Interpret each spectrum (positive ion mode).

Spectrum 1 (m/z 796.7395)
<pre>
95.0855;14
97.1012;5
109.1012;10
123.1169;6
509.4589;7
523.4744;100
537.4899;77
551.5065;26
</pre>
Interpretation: Lipid: TG 46:0 (C49H94O6, [M+NH4]+). It comes off at 12.0 min.
Peak formulas, by exact mass: 123.1169 C9H15+; 109.1012 C8H13+; 97.1012 C7H13+; 95.0855 C7H11+

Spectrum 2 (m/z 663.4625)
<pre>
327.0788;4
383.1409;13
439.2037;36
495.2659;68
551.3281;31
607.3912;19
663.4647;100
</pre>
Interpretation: Not annotated. It comes off at 13.6 min.

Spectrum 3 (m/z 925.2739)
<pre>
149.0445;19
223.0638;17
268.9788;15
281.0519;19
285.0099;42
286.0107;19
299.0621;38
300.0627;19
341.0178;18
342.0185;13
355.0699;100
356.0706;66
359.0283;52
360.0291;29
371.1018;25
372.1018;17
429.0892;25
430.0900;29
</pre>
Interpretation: Unknown. It comes off at 12.2 min.

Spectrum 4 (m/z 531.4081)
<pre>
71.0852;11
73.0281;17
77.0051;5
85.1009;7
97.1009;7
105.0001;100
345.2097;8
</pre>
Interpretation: C30H58O5S, [M+H]+: CCCCCCCCCCCCOC(=O)CCSCCC(=O)OCCCCCCC(O)CCCCC or an isomer (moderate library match). Chain isomers are possible. Belongs to Carboxylic acids and derivatives. It comes off at 13.7 min.
Peak formulas, by exact mass: 345.2097 C18H33O4S+; 105.0001 C3H5O2S+; 97.1009 C7H13+; 85.1009 C6H13+; 77.0051 C2H5OS+; 73.0281 C3H5O2+; 71.0852 C5H11+

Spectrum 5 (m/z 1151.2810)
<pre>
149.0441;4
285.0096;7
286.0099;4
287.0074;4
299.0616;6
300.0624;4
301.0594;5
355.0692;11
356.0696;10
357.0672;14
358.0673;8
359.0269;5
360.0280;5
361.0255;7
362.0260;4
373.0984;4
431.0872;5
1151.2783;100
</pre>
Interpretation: Not annotated. It comes off at 12.9 min.

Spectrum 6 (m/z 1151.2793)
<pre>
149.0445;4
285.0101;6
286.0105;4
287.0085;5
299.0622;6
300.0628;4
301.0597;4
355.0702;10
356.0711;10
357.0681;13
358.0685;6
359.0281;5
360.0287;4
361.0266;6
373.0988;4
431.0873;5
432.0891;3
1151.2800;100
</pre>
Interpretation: Unknown. It comes off at 12.8 min.

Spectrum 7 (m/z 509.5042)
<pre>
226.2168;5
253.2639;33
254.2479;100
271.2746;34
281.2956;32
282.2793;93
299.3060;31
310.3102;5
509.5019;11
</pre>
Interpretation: C32H65N2O2+; most likely C32H64N2O2 as [M+H]+. No structure assigned. Class: Fatty Acyls. Estimated probability 0.93. It comes off at 12.4 min.
Structure candidates for C32H64N2O2 [M+H]+, most likely first: N-[2-(tetradecanoylamino)ethyl]hexadecanamide, CCCCCCCCCCCCCCCC(=O)NCCNC(=O)CCCCCCCCCCCCC 0.50; not listed 0.50
Peak formulas, by exact mass: 509.5019 C32H65N2O2+ precursor; 310.3102 C20H40NO+; 299.3060 C18H39N2O+; 282.2793 C18H36NO+; 281.2956 C18H37N2+; 271.2746 C16H35N2O+; 254.2479 C16H32NO+; 253.2639 C16H33N2+; 226.2168 C14H28NO+

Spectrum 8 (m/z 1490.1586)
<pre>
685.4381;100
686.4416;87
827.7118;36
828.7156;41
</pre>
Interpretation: Not annotated. It comes off at 13.2 min.

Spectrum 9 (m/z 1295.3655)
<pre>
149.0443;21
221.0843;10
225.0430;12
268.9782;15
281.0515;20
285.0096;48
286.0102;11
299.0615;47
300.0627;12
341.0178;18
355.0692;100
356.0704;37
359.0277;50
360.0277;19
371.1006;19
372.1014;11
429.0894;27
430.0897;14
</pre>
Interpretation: Not annotated. It comes off at 12.3 min.

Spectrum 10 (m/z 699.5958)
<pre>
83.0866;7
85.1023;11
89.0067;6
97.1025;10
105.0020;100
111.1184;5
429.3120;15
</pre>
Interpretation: No annotation. It comes off at 13.3 min.

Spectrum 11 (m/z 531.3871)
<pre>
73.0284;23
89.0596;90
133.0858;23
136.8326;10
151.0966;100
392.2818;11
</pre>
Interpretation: C27H56NaO8+; most likely C27H56O8 as [M+Na]+. No structure assigned. Class: Organooxygen compounds. Another ion of the same compound would help confirm this. Estimated probability 0.92. It comes off at 11.9 min.
Peak formulas, by exact mass: 151.0966 C6H15O4+; 73.0284 C3H5O2+

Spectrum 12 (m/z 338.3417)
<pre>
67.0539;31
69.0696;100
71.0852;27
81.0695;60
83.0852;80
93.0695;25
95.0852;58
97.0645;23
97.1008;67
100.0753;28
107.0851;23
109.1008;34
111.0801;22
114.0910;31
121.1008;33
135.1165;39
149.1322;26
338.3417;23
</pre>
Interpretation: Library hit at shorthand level: FA 22:1 amide | C22H43NO | [M+H]+. Belongs to fatty acid amide. It comes off at 12.4 min.
Peak formulas, by exact mass: 338.3417 C22H44NO+ precursor; 149.1322 C11H17+; 135.1165 C10H15+; 121.1008 C9H13+; 114.0910 C6H12NO+; 111.0801 C7H11O+; 109.1008 C8H13+; 107.0851 C8H11+; 100.0753 C5H10NO+; 97.1008 C7H13+; 97.0645 C6H9O+; 95.0852 C7H11+; 93.0695 C7H9+; 83.0852 C6H11+; 81.0695 C6H9+; 71.0852 C5H11+; 69.0696 C5H9+; 67.0539 C5H7+

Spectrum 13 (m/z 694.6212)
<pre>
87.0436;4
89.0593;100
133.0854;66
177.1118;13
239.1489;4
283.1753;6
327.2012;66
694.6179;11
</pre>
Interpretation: No annotation. It comes off at 13.5 min.

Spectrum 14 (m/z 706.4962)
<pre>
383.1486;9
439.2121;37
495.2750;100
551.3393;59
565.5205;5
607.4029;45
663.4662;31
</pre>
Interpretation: Unassigned. It comes off at 13.2 min.

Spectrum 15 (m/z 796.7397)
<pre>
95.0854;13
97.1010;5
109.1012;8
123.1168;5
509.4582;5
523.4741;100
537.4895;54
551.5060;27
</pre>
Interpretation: [M+NH4]+ of TG 46:0, C49H94O6 (rule-based lipid annotation). Sum composition; the individual chains are not resolved. It comes off at 12.6 min.
Peak formulas, by exact mass: 537.4895 C34H65O4+; 509.4582 C32H61O4+; 123.1168 C9H15+; 109.1012 C8H13+; 97.1010 C7H13+; 95.0854 C7H11+

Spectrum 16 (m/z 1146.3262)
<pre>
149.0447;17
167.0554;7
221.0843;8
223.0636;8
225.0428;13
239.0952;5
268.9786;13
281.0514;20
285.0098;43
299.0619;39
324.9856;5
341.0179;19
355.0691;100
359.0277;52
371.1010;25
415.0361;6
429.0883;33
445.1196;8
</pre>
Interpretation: No annotation. It comes off at 12.8 min.

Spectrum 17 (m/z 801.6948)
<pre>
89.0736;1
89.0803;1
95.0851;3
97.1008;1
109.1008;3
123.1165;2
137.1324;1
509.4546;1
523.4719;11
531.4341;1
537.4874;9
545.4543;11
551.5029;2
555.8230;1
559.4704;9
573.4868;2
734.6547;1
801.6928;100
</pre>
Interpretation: C49H94NaO6+; most likely C49H94O6 as [M+Na]+. No structure assigned. Class: Glycerolipids. Estimated probability 0.98. It comes off at 11.8 min.
Peak formulas, by exact mass: 801.6928 C49H94NaO6+ precursor; 573.4868 C35H66NaO4+; 559.4704 C34H64NaO4+; 545.4543 C33H62NaO4+; 537.4874 C34H65O4+; 523.4719 C33H63O4+; 137.1324 C10H17+; 123.1165 C9H15+; 109.1008 C8H13+; 97.1008 C7H13+; 95.0851 C7H11+

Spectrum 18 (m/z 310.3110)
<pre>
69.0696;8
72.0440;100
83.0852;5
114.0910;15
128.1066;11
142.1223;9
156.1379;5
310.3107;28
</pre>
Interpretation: Composition C20H40NO+; not identified further. Class: Fatty Acyls. Possibly formed in the source. Estimated probability 1.00. It comes off at 11.9 min.
Peak formulas, by exact mass: 310.3107 C20H40NO+ precursor; 156.1379 C9H18NO+; 142.1223 C8H16NO+; 128.1066 C7H14NO+; 114.0910 C6H12NO+; 83.0852 C6H11+; 72.0440 C3H6NO+; 69.0696 C5H9+

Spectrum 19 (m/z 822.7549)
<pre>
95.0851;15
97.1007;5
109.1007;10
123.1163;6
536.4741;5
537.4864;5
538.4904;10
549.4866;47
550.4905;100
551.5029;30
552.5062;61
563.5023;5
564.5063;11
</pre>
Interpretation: Level 3: TG 48:1 | C51H96O6 | [M+NH4]+. Sum composition; the individual chains are not resolved. It comes off at 12.2 min.
Peak formulas, by exact mass: 563.5023 C36H67O4+; 551.5029 C35H67O4+; 549.4866 C35H65O4+; 537.4864 C34H65O4+; 123.1163 C9H15+; 109.1007 C8H13+; 97.1007 C7H13+; 95.0851 C7H11+

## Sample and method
Source: Burkholderia
Mass spectrometer: Orbitrap ID-X
Preparation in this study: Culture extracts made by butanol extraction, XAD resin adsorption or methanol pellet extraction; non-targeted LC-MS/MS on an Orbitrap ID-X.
Sample metadata: method: Orbitrap ID-X LC-MS/MS; extract: methanol pellet extraction
Dataset: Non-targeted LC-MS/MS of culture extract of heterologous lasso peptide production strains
